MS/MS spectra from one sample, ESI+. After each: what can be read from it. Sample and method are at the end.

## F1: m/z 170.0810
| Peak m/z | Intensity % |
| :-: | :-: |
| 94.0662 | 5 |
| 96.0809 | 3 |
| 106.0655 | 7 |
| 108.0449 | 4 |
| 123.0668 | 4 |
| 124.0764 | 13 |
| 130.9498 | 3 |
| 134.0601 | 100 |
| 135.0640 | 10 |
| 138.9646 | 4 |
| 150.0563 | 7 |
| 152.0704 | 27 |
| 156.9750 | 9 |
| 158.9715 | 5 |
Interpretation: Level 3: C8H11NO3 | [M+H]+ | pyridoxine or isomer | Cc1ncc(CO)c(CO)c1O. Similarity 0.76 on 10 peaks. RT 0.3 min.
Peaks: 94.0662: C6H8N+ (loss of C2H4O3); 96.0809: C6H10N+ (loss of C2H2O3); 106.0655: C7H8N+ (loss of CH2O2 + H2O); 124.0764: C7H10NO+ (loss of CH2O2); 134.0601: C8H8NO+ (loss of 2 H2O); 152.0704: C8H10NO2+ (loss of H2O)

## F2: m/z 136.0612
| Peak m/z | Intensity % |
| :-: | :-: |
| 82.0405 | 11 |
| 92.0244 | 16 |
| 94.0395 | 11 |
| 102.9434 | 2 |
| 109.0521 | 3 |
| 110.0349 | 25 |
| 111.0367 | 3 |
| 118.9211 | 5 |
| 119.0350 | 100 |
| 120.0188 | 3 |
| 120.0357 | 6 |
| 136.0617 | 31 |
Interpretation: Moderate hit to Adenine, Nc1ncnc2[nH]cnc12; C5H5N5 as [M+H]+. The formula is firmer than the structure. Compound class: Organoheterocyclic compounds / Imidazopyrimidines. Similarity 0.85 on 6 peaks. RT 0.3 min.
Peaks: 82.0405: C3H4N3+ (loss of C2H2N2); 92.0244: C4H2N3+ (loss of CH4N2); 94.0395: C4H4N3+ (loss of CH2N2); 109.0521: C4H5N4+ (loss of HCN); 119.0350: C5H3N4+ (loss of NH3); 136.0617: C5H6N5+ precursor

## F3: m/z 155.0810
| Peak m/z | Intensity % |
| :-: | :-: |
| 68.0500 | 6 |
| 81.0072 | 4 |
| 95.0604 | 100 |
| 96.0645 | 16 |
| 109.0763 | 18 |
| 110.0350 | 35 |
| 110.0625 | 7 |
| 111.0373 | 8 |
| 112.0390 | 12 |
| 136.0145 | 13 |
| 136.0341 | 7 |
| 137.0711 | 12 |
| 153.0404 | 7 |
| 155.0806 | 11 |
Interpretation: Ion C7H11N2O2+, likely [M+H]+ of C7H10N2O2; structure open. Estimated probability 0.97. RT 0.3 min.
Peaks: 68.0500: C4H6N+ (loss of C3H5NO2); 81.0072: C3HN2O+ (loss of C4H10O); 95.0604: C5H7N2+ (loss of C2H4O2); 109.0763: C6H9N2+ (loss of CH2O2); 112.0390: C5H6NO2+ (loss of C2H5N); 137.0711: C7H9N2O+ (loss of H2O); 155.0806: C7H11N2O2+ precursor

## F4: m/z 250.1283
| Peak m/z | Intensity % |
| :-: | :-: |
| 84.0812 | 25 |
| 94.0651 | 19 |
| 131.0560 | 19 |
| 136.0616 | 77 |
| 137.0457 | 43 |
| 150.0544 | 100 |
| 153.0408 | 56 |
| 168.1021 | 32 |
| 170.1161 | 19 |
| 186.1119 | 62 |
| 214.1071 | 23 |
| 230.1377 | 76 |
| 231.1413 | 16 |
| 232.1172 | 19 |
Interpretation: Ion C10H20NO6+, likely [M+H]+ of C10H19NO6; structure open. Estimated probability 0.91. RT 0.3 min.
Peaks: 84.0812: C5H10N+; 94.0651: C6H8N+; 136.0616: C4H10NO4+; 137.0457: C4H9O5+; 150.0544: C8H8NO2+; 168.1021: C9H14NO2+ (loss of CH6O4); 170.1161: C9H16NO2+ (loss of CH4O4); 186.1119: C9H16NO3+ (loss of CH2O2 + H2O); 214.1071: C10H16NO4+ (loss of 2 H2O); 232.1172: C10H18NO5+ (loss of H2O)

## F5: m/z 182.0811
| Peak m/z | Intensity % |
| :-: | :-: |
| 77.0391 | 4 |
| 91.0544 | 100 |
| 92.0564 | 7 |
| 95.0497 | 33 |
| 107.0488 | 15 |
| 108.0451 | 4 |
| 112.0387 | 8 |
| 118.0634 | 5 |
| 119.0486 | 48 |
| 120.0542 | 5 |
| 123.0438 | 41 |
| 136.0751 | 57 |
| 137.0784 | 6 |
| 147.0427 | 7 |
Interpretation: Neutral formula C9H11NO3 ([M+H]+); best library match Tyrosine, SMILES NC(Cc1ccc(O)cc1)C(=O)O. Belongs to Carboxylic acids and derivatives. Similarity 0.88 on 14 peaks. RT 0.3 min.
Peaks: 77.0391: C6H5+ phenyl; 91.0544: C7H7+ benzyl/tropylium; 95.0497: C6H7O+ from *c1ccc(O)cc1; 107.0488: C7H7O+ hydroxybenzyl; 119.0486: C8H7O+ (loss of CH5NO2); 123.0438: C7H7O2+ (loss of C2H5NO); 136.0751: C8H10NO+ tyrosine immonium; 147.0427: C9H7O2+ (loss of H2O + NH3)

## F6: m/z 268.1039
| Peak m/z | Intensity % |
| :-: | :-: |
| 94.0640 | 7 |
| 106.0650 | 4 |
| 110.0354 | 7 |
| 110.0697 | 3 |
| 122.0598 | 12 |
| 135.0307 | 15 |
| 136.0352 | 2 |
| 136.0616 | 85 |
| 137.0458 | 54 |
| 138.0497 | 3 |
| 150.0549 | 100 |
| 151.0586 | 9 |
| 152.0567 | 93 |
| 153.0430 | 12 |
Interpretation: Ion C10H14N5O4+, likely [M+H]+ of C10H13N5O4; structure open. Likely class: Purine nucleosides. Estimated probability 0.98. RT 0.4 min.
Peaks: 94.0640: C6H8N+; 106.0650: C7H8N+; 110.0354: C4H4N3O+; 122.0598: C7H8NO+; 135.0307: C5H3N4O+; 136.0616: C5H6N5+; 137.0458: C5H5N4O+; 150.0549: C8H8NO2+; 152.0567: C5H6N5O+
Possible structures for C10H13N5O4 [M+H]+ (probability): 2'-Deoxyguanosine, N=c1nc(O)c2ncn(C3CC(O)C(CO)O3)c2[nH]1 30%; Nc1nc(=O)c2ncn(C3OC(CO)CC3O)c2[nH]1 6%; something else 64%

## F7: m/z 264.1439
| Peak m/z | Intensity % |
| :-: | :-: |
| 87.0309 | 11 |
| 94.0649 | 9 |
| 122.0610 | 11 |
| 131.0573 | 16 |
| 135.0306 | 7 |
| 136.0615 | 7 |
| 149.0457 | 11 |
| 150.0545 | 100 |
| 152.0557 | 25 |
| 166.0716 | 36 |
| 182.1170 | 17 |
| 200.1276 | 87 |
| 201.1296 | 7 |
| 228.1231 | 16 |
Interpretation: Ion C11H22NO6+, likely [M+H]+ of C11H21NO6; structure open. Likely class: Carboxylic acids and derivatives. Estimated probability 0.94. RT 0.4 min.
Peaks: 94.0649: C6H8N+; 122.0610: C7H8NO+; 136.0615: C4H10NO4+; 149.0457: C5H9O5+; 150.0545: C8H8NO2+; 152.0557: C4H10NO5+; 166.0716: C5H12NO5+ (loss of C6H10O); 182.1170: C10H16NO2+ (loss of CH6O4); 200.1276: C10H18NO3+ (loss of CH2O2 + H2O); 228.1231: C11H18NO4+ (loss of 2 H2O)
Possible structures for C11H21NO6 [M+H]+ (probability): CC(C)CC(NCC(=O)C(O)C(O)CO)C(=O)O 12%; CC(C)CC(NCC1(O)OCC(O)C1O)C(=O)O (in silico) 11%; something else 77%

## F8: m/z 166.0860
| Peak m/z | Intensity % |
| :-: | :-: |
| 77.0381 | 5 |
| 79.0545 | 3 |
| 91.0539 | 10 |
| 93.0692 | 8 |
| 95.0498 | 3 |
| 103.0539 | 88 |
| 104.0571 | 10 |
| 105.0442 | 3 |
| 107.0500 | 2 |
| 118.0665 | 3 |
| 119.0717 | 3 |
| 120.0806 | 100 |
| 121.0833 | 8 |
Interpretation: [M+H]+ of Phenylalanine (C9H11NO2); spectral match. OC(=O)C(N)Cc1ccccc1. Class: Carboxylic acids and derivatives. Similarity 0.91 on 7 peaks. RT 0.5 min.
Peaks: 79.0545: C6H7+ from *c1ccccc1; 91.0539: C7H7+ benzyl/tropylium; 93.0692: C7H9+ from *Cc1ccccc1; 95.0498: C6H7O+ (loss of C3H5NO); 103.0539: C8H7+ (loss of CH5NO2); 107.0500: C7H7O+ (loss of C2H5NO); 120.0806: C8H10N+ phenylalanine immonium

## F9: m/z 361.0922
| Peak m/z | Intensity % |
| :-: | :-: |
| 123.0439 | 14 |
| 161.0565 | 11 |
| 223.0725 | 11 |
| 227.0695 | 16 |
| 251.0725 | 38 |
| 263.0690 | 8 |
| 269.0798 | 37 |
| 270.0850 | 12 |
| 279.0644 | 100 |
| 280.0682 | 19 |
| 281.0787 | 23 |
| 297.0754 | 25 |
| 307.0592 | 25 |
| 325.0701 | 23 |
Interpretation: Ion C18H17O8+, likely [M+H]+ of C18H16O8; structure open. Estimated probability 0.96. RT 0.8 min.
Peaks: 123.0439: C7H7O2+; 227.0695: C14H11O3+; 263.0690: C17H11O3+ (loss of CH6O5); 269.0798: C16H13O4+ (loss of C2H4O4); 279.0644: C17H11O4+ (loss of CH6O4); 281.0787: C17H13O4+ (loss of CH4O4); 297.0754: C17H13O5+ (loss of CH2O2 + H2O); 307.0592: C18H11O5+ (loss of 3 H2O); 325.0701: C18H13O6+ (loss of 2 H2O)

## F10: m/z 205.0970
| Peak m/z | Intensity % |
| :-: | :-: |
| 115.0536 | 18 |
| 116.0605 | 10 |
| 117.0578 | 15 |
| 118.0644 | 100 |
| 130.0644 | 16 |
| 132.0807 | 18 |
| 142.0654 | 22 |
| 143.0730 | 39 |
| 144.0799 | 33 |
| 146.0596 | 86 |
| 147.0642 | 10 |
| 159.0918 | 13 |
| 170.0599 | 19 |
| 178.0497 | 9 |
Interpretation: Tryptophan, C11H12N2O2, [M+H]+, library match (level 2). SMILES NC(Cc1c[nH]c2ccccc12)C(=O)O Regioisomers cannot be ruled out by MS2. Class: Organoheterocyclic compounds / Indoles and derivatives. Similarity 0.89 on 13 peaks. RT 1.0 min.
Peaks: 115.0536: C9H7+ (loss of C2H6N2O2); 118.0644: C8H8N+ from *c1c[nH]c2ccccc12; 130.0644: C9H8N+ indolylmethyl (quinolinium); 132.0807: C9H10N+ from *Cc1c[nH]c2ccccc12; 142.0654: C10H8N+ (loss of CH5NO2); 144.0799: C10H10N+ (loss of CH3NO2); 146.0596: C9H8NO+ (loss of C2H5NO); 159.0918: C10H11N2+ tryptophan immonium; 170.0599: C11H8NO+ (loss of H2O + NH3)

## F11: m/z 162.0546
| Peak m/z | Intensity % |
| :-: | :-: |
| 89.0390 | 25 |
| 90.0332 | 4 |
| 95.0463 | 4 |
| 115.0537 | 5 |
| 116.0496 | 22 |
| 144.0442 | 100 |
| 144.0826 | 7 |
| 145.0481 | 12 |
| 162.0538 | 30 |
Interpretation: Ion C9H8NO2+, likely [M+H]+ of C9H7NO2; structure open. Estimated probability 1.00. RT 1.3 min.
Peaks: 89.0390: C7H5+ (loss of C2H3NO2); 90.0332: C6H4N+ (loss of C3H4O2); 116.0496: C8H6N+ (loss of CH2O2); 144.0442: C9H6NO+ (loss of H2O); 162.0538: C9H8NO2+ precursor
Possible structures for C9H7NO2 [M+H]+ (probability): 2,4-Quinolinediol, Oc1cc(O)c2ccccc2n1 19%; 2,8-Quinolinediol, O=c1ccc2cccc(O)c2[nH]1 6%; quinoline-2,6-diol, Oc1ccc2nc(O)ccc2c1 4%; 7-hydroxy-1H-quinolin-2-one, O=c1ccc2ccc(O)cc2[nH]1 4%; something else 67%

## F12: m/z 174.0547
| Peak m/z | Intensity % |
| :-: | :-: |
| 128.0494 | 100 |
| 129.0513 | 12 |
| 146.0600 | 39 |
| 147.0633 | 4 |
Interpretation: Composition C10H8NO2+; not identified further. Estimated probability 1.00. RT 1.4 min.
Peaks: 128.0494: C9H6N+ (loss of CH2O2); 146.0600: C9H8NO+ (loss of CO)
Possible structures for C10H9NO3 [M+H-H2O]+ (probability): (2-oxo-2,3-dihydro-1H-indol-3-yl)acetic acid, O=C(O)CC1C(O)=Nc2ccccc21 30%; something else 70%

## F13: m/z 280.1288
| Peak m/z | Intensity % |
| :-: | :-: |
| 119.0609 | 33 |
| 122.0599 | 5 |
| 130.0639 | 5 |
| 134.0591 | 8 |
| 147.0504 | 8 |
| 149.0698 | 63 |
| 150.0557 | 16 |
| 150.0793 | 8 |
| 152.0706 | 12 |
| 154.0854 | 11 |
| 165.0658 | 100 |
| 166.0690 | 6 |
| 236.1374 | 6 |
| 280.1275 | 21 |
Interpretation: Composition C13H18N3O4+; not identified further. Estimated probability 0.93. RT 2.6 min.
Peaks: 119.0609: C7H7N2+; 122.0599: C7H8NO+; 130.0639: C9H8N+; 134.0591: C8H8NO+; 149.0698: C8H9N2O+; 150.0557: C8H8NO2+; 152.0706: C8H10NO2+; 154.0854: C8H12NO2+; 165.0658: C8H9N2O2+; 236.1374: C12H18N3O2+ (loss of CO2); 280.1275: C13H18N3O4+ precursor
Possible structures for C13H17N3O4 [M+H]+ (probability): Cc1ncc(CO)c(C=NN2CCCC2C(=O)O)c1O (in silico) 12%; something else 88%

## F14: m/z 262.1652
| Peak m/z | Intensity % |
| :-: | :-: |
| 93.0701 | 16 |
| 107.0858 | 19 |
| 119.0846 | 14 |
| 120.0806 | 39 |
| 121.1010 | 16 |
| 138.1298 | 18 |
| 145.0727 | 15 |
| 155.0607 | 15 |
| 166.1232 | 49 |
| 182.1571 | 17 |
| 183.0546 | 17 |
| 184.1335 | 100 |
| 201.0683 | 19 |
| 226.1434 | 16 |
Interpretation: Ion C12H24NO5+, likely [M+H]+ of C12H23NO5; structure open. Estimated probability 0.94. RT 2.6 min.
Peaks: 93.0701: C7H9+; 107.0858: C8H11+; 119.0846: C9H11+; 120.0806: C8H10N+; 121.1010: C9H13+; 166.1232: C10H16NO+ (loss of C2H8O4); 184.1335: C10H18NO2+ (loss of C2H6O3); 226.1434: C12H20NO3+ (loss of 2 H2O)

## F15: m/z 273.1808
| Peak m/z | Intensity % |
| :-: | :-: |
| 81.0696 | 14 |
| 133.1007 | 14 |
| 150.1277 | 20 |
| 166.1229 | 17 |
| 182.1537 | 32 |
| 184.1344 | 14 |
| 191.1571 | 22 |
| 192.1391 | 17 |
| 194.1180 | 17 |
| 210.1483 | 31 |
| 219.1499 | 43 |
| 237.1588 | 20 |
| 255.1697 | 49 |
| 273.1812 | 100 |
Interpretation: Tentative composition C13H25N2O4+. Estimated probability 0.74. RT 2.8 min.
Peaks: 81.0696: C6H9+; 133.1007: C10H13+; 150.1277: C10H16N+; 166.1229: C10H16NO+; 182.1537: C11H20NO+ (loss of C2H5NO3); 184.1344: C10H18NO2+ (loss of C3H7NO2); 192.1391: C12H18NO+ (loss of CH7NO3); 194.1180: C11H16NO2+ (loss of C2H9NO2); 210.1483: C12H20NO2+ (loss of CH5NO2); 219.1499: C13H19N2O+ (loss of 3 H2O); 237.1588: C13H21N2O2+ (loss of 2 H2O); 255.1697: C13H23N2O3+ (loss of H2O); 273.1812: C13H25N2O4+ precursor

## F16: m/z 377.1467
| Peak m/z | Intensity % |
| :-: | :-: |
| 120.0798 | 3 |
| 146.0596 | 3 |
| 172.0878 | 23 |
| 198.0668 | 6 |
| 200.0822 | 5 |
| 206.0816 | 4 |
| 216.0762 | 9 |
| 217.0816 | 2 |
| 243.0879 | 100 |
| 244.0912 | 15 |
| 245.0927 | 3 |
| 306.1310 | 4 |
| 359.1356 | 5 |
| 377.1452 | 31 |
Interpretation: Best structure, with high confidence: Riboflavin, Cc1cc2nc3c(=O)[nH]c(=O)nc-3n(CC(O)C(O)C(O)CO)c2cc1C (C17H20N4O6, [M+H]+). Likely class: Pteridines and derivatives. Estimated probability 0.92. RT 2.9 min.
Peaks: 172.0878: C10H10N3+; 198.0668: C11H8N3O+; 200.0822: C11H10N3O+; 216.0762: C11H10N3O2+; 359.1356: C17H19N4O5+ (loss of H2O); 377.1452: C17H21N4O6+ precursor
Possible structures for C17H20N4O6 [M+H]+ (probability): Riboflavin, Cc1cc2nc3c(=O)[nH]c(=O)nc-3n(CC(O)C(O)C(O)CO)c2cc1C 92%; something else 8%

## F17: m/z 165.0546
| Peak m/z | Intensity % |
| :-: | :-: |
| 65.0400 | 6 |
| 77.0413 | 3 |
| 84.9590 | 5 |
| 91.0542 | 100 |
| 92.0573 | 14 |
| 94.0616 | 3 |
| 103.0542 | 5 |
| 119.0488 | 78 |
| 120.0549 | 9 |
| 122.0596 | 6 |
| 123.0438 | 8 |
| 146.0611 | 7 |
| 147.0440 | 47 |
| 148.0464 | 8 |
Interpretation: Composition C9H9O3+; not identified further. Likely class: Cinnamic acids and derivatives. Estimated probability 1.00. RT 2.9 min.
Peaks: 65.0400: C5H5+; 91.0542: C7H7+ (loss of C2H2O3); 103.0542: C8H7+ (loss of CH2O3); 119.0488: C8H7O+ (loss of CH2O2); 123.0438: C7H7O2+ (loss of C2H2O); 147.0440: C9H7O2+ (loss of H2O)

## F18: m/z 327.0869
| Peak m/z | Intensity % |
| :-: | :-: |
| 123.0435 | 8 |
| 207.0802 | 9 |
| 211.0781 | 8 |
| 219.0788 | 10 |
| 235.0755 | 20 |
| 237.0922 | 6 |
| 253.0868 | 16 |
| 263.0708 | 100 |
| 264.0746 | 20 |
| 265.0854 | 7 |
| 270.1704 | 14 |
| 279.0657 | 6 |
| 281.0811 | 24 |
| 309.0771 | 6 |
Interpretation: Ion C18H15O6+, likely [M+H]+ of C18H14O6; structure open. Estimated probability 0.84. RT 3.0 min.
Peaks: 123.0435: C7H7O2+; 207.0802: C15H11O+; 219.0788: C16H11O+; 235.0755: C16H11O2+ (loss of C2H4O4); 237.0922: C16H13O2+ (loss of C2H2O4); 253.0868: C16H13O3+ (loss of C2H2O3); 263.0708: C17H11O3+ (loss of CH2O2 + H2O); 265.0854: C17H13O3+ (loss of CH2O3); 279.0657: C17H11O4+ (loss of CH4O2); 281.0811: C17H13O4+ (loss of CH2O2); 309.0771: C18H13O5+ (loss of H2O)

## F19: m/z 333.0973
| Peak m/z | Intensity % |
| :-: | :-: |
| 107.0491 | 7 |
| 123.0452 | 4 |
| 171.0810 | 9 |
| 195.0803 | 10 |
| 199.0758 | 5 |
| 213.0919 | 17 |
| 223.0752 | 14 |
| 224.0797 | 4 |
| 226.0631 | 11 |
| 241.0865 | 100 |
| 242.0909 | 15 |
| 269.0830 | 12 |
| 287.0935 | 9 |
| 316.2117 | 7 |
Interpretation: Ion C17H17O7+, likely [M+H]+ of C17H16O7; structure open. Estimated probability 0.97. RT 3.0 min.
Peaks: 107.0491: C7H7O+; 123.0452: C7H7O2+; 171.0810: C12H11O+; 195.0803: C14H11O+; 199.0758: C13H11O2+; 213.0919: C14H13O2+; 223.0752: C15H11O2+; 241.0865: C15H13O3+ (loss of C2H4O4); 269.0830: C16H13O4+ (loss of CH2O2 + H2O); 287.0935: C16H15O5+ (loss of CH2O2)

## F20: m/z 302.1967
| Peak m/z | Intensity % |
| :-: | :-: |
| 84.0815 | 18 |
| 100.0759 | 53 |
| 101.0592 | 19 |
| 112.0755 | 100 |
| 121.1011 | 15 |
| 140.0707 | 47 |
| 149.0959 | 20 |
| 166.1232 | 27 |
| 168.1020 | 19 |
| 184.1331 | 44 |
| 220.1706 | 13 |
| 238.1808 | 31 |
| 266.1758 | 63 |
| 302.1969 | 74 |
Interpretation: Composition C15H28NO5+; not identified further. Estimated probability 1.00. RT 3.0 min.
Peaks: 84.0815: C5H10N+; 100.0759: C5H10NO+; 101.0592: C5H9O2+; 112.0755: C6H10NO+; 121.1011: C9H13+; 140.0707: C7H10NO2+; 149.0959: C10H13O+; 166.1232: C10H16NO+; 168.1020: C9H14NO2+; 184.1331: C10H18NO2+; 220.1706: C14H22NO+ (loss of CH6O4); 238.1808: C14H24NO2+ (loss of CH2O2 + H2O); 266.1758: C15H24NO3+ (loss of 2 H2O); 302.1969: C15H28NO5+ precursor

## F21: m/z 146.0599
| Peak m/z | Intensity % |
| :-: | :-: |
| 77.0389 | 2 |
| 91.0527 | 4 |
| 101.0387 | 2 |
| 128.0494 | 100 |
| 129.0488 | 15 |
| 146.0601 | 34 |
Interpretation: Composition C9H8NO+; not identified further. Likely class: Isoquinolines and derivatives. Estimated probability 1.00. RT 3.0 min.
Peaks: 128.0494: C9H6N+ (loss of H2O); 146.0601: C9H8NO+ precursor

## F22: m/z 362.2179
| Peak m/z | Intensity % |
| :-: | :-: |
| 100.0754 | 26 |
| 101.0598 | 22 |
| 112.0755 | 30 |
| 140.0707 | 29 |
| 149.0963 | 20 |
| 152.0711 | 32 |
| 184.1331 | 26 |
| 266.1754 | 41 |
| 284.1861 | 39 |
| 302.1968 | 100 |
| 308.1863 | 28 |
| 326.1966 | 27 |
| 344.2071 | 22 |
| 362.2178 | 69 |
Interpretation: Ion C17H32NO7+, likely [M+H]+ of C17H31NO7; structure open. Estimated probability 0.98. RT 3.0 min.
Peaks: 100.0754: C5H10NO+; 101.0598: C5H9O2+; 112.0755: C6H10NO+; 140.0707: C7H10NO2+; 149.0963: C10H13O+; 152.0711: C8H10NO2+; 184.1331: C10H18NO2+; 266.1754: C15H24NO3+ (loss of C2H8O4); 284.1861: C15H26NO4+ (loss of C2H6O3); 302.1968: C15H28NO5+ (loss of C2H4O2); 308.1863: C17H26NO4+ (loss of 3 H2O); 326.1966: C17H28NO5+ (loss of 2 H2O); 344.2071: C17H30NO6+ (loss of H2O); 362.2178: C17H32NO7+ precursor

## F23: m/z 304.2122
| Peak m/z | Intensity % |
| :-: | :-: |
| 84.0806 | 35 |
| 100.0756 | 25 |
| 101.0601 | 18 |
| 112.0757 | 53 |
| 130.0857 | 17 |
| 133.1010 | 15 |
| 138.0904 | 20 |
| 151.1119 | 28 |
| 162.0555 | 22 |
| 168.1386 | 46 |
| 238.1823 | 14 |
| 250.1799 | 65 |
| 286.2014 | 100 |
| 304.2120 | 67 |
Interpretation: Ion C15H30NO5+, likely [M+H]+ of C15H29NO5; structure open. Estimated probability 0.99. RT 3.1 min.
Peaks: 84.0806: C5H10N+; 100.0756: C5H10NO+; 101.0601: C5H9O2+; 112.0757: C6H10NO+; 130.0857: C6H12NO2+; 133.1010: C10H13+; 138.0904: C8H12NO+; 151.1119: C10H15O+; 168.1386: C10H18NO+; 250.1799: C15H24NO2+ (loss of 3 H2O); 286.2014: C15H28NO4+ (loss of H2O); 304.2120: C15H30NO5+ precursor
Possible structures for C15H29NO5 [M+H]+ (probability): O=C(O)CCCCCCCC(O)CNCCCCC(=O)O (in silico) 11%; something else 89%

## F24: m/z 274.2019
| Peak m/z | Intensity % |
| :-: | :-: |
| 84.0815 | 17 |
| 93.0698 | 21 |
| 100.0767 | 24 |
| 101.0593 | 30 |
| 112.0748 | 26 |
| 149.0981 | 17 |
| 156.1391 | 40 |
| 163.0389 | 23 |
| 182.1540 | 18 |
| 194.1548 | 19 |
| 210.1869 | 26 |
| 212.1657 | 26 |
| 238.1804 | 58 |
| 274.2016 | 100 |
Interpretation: Ion C14H28NO4+, likely [M+H]+ of C14H27NO4; structure open. Likely class: Fatty Acyls. Estimated probability 0.93. RT 3.1 min.
Peaks: 84.0815: C5H10N+; 93.0698: C7H9+; 100.0767: C5H10NO+; 101.0593: C5H9O2+; 112.0748: C6H10NO+; 156.1391: C9H18NO+; 182.1540: C11H20NO+ (loss of C3H8O3); 194.1548: C12H20NO+ (loss of C2H8O3); 210.1869: C13H24NO+ (loss of CH2O2 + H2O); 212.1657: C12H22NO2+ (loss of C2H6O2); 238.1804: C14H24NO2+ (loss of 2 H2O); 274.2016: C14H28NO4+ precursor
Possible structures for C14H27NO4 [M+H]+ (probability): O=C(O)CCCCCCCCNCCCCC(=O)O (in silico) 15%; something else 85%

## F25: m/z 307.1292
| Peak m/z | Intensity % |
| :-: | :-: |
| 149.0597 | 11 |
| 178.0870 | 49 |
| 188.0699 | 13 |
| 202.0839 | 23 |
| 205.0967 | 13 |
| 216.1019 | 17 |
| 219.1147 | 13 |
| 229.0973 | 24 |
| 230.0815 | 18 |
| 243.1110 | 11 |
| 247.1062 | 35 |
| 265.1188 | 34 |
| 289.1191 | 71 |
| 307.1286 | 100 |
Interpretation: Composition C15H19N2O5+; not identified further. Estimated probability 0.98. RT 3.1 min.
Peaks: 149.0597: C9H9O2+; 178.0870: C10H12NO2+; 188.0699: C11H10NO2+; 205.0967: C11H13N2O2+; 216.1019: C13H14NO2+ (loss of C2H5NO3); 229.0973: C13H13N2O2+ (loss of C2H6O3); 230.0815: C13H12NO3+ (loss of C2H7NO2); 243.1110: C14H15N2O2+ (loss of CH2O2 + H2O); 247.1062: C13H15N2O3+ (loss of C2H4O2); 265.1188: C13H17N2O4+ (loss of C2H2O); 289.1191: C15H17N2O4+ (loss of H2O); 307.1286: C15H19N2O5+ precursor

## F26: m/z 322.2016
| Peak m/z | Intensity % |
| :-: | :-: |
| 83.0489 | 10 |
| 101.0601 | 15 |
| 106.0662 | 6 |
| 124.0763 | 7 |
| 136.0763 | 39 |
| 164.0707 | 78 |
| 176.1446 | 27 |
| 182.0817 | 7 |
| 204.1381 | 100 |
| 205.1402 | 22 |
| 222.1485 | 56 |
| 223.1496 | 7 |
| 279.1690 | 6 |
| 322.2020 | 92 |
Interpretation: Composition C18H28NO4+; not identified further. Estimated probability 0.99. RT 3.2 min.
Peaks: 83.0489: C5H7O+; 101.0601: C5H9O2+; 106.0662: C7H8N+; 124.0763: C7H10NO+; 136.0763: C8H10NO+; 164.0707: C9H10NO2+; 176.1446: C12H18N+; 182.0817: C9H12NO3+; 204.1381: C13H18NO+; 222.1485: C13H20NO2+; 322.2020: C18H28NO4+ precursor

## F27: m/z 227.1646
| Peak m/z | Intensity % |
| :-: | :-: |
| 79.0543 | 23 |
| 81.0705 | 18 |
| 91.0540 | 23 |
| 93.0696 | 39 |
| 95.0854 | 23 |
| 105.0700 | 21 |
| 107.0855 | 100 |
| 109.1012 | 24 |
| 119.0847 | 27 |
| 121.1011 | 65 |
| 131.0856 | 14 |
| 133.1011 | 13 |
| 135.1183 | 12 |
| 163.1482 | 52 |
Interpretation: Composition C13H23O3+; not identified further. Estimated probability 1.00. RT 3.3 min.
Peaks: 79.0543: C6H7+; 81.0705: C6H9+; 91.0540: C7H7+; 93.0696: C7H9+; 95.0854: C7H11+; 105.0700: C8H9+; 107.0855: C8H11+; 109.1012: C8H13+; 119.0847: C9H11+; 121.1011: C9H13+; 131.0856: C10H11+ (loss of C3H12O3); 133.1011: C10H13+ (loss of C3H10O3); 163.1482: C12H19+ (loss of CH2O2 + H2O)

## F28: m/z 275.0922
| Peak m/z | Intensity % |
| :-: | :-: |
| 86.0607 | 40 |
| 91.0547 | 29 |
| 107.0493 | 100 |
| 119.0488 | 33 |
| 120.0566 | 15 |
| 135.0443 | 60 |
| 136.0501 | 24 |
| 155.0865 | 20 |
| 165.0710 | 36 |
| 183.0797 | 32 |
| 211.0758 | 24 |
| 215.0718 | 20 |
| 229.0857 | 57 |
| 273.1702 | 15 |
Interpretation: Ion C15H15O5+, likely [M+H]+ of C15H14O5; structure open. Likely class: Stilbenes. Estimated probability 0.96. RT 3.3 min.
Peaks: 91.0547: C7H7+; 107.0493: C7H7O+; 119.0488: C8H7O+; 135.0443: C8H7O2+; 155.0865: C12H11+; 165.0710: C13H9+; 183.0797: C13H11O+ (loss of C2H4O4); 211.0758: C14H11O2+ (loss of CH2O2 + H2O); 215.0718: C13H11O3+ (loss of C2H4O2); 229.0857: C14H13O3+ (loss of CH2O2)
Possible structures for C15H14O5 [M+H]+ (probability): O=C(O)C(Cc1ccc(O)cc1)c1cc(O)cc(O)c1 (in silico) 6%; 3-(2,4-dihydroxyphenyl)-2-(4-hydroxyphenyl)propanoic acid, O=C(O)C(Cc1ccc(O)cc1O)c1ccc(O)cc1 3%; O=C(O)C(Cc1cccc(O)c1)c1cc(O)cc(O)c1 (in silico) 3%; something else 88%

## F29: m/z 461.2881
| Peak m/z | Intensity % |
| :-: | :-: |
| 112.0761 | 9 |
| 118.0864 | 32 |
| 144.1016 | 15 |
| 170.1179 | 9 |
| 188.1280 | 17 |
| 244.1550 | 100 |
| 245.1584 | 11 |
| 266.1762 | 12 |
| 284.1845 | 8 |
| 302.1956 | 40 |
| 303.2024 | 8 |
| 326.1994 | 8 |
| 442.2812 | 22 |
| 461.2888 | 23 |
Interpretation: Unassigned. RT 3.3 min.

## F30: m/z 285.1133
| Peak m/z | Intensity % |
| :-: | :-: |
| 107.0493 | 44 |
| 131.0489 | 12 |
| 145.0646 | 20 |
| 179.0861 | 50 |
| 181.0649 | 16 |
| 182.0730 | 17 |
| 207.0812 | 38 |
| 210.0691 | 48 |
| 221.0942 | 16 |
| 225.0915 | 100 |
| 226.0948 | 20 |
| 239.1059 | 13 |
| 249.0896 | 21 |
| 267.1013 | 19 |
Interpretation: Ion C17H17O4+, likely [M+H]+ of C17H16O4; structure open. Estimated probability 0.75. RT 3.4 min.
Peaks: 107.0493: C7H7O+; 131.0489: C9H7O+; 145.0646: C10H9O+; 179.0861: C14H11+; 181.0649: C13H9O+; 207.0812: C15H11O+ (loss of C2H6O3); 221.0942: C16H13O+ (loss of CH2O2 + H2O); 225.0915: C15H13O2+ (loss of C2H4O2); 239.1059: C16H15O2+ (loss of CH2O2); 249.0896: C17H13O2+ (loss of 2 H2O); 267.1013: C17H15O3+ (loss of H2O)

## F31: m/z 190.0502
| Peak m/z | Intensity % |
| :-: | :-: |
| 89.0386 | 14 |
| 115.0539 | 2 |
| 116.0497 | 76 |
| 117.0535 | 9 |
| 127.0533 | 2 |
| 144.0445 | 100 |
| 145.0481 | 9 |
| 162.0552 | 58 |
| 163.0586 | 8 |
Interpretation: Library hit: Kynurenic acid; C10H7NO3; [M+H]+; c12ccccc1c(=O)cc(C(=O)O)[nH]2. A positional isomer or stereoisomer could give the same spectrum. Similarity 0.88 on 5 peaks. RT 3.4 min.
Peaks: 89.0386: C7H5+; 116.0497: C8H6N+ (loss of C2H2O3); 144.0445: C9H6NO+ (loss of CH2O2); 162.0552: C9H8NO2+ (loss of CO)

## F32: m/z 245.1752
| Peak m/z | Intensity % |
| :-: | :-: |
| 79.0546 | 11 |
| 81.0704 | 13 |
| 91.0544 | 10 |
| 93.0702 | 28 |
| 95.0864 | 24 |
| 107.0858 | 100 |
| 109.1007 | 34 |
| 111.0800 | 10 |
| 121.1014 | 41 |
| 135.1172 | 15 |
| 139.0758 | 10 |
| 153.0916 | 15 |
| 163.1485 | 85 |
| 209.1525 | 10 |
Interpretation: Ion C13H25O4+, likely [M+H]+ of C13H24O4; structure open. Likely class: Prenol lipids. Estimated probability 0.95. RT 3.4 min.
Peaks: 79.0546: C6H7+; 81.0704: C6H9+; 91.0544: C7H7+; 93.0702: C7H9+; 95.0864: C7H11+; 107.0858: C8H11+; 109.1007: C8H13+; 111.0800: C7H11O+; 121.1014: C9H13+; 135.1172: C10H15+; 163.1485: C12H19+ (loss of CH6O4); 209.1525: C13H21O2+ (loss of 2 H2O)

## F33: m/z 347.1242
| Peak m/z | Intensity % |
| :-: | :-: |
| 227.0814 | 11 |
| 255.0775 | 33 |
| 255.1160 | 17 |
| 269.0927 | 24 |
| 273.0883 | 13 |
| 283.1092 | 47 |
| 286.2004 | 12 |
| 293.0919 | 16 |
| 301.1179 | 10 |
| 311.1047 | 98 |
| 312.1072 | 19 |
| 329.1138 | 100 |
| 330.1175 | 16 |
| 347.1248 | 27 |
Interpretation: Ion C17H19N2O6+, likely [M+H]+ of C17H18N2O6; structure open. Estimated probability 0.94. RT 3.4 min.
Peaks: 227.0814: C13H11N2O2+; 255.0775: C14H11N2O3+ (loss of C3H8O3); 269.0927: C15H13N2O3+ (loss of C2H6O3); 273.0883: C14H13N2O4+ (loss of C3H6O2); 283.1092: C16H15N2O3+ (loss of CH2O2 + H2O); 293.0919: C17H13N2O3+ (loss of 3 H2O); 301.1179: C16H17N2O4+ (loss of CH2O2); 311.1047: C17H15N2O4+ (loss of 2 H2O); 329.1138: C17H17N2O5+ (loss of H2O); 347.1248: C17H19N2O6+ precursor

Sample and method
Sample origin: Ceratotherium simum simum
Acquired on: maXis
Preparation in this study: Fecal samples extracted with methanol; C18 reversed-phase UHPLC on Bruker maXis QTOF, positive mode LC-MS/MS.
Sample: method: C18 UHPLC, Bruker maXis QTOF, positive mode; material: feces; extract: methanol
Data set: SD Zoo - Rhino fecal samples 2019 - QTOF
